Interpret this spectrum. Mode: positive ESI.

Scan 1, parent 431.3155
m/z:107.0850, intensity:36, ann:C8H11+
m/z:119.0861, intensity:100, ann:C9H11+
m/z:133.1001, intensity:14
m/z:135.0800, intensity:84, ann:C9H11O+
m/z:143.0859, intensity:13, ann:C11H11+
m/z:285.1844, intensity:43, ann:C19H25O2+ loss of C8H18O2
m/z:286.1888, intensity:13
m/z:287.2017, intensity:15
m/z:355.2642, intensity:34, ann:C24H35O2+ loss of C3H8O2
m/z:393.2786, intensity:26
m/z:395.2923, intensity:17
m/z:411.2867, intensity:58
m/z:412.2939, intensity:15
m/z:429.2297, intensity:13
Interpretation: The ion is C27H43O4+. It comes off at 373 s.

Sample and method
Sample origin: Acinonyx jubatus
Mass spectrometer: maXis
Study design: Fecal metabolomics of captive cheetahs during a diet change between meat diets, studied in relation to liver disease (necrosis). Feed, water and blank samples are included as controls. Samples were collected before, during and after the diet transition.
Method: C18 positive ESI maXis
Health: healthy
Time: DAY 4
Material: feces
Treatment: diet change to new meat diet
Title: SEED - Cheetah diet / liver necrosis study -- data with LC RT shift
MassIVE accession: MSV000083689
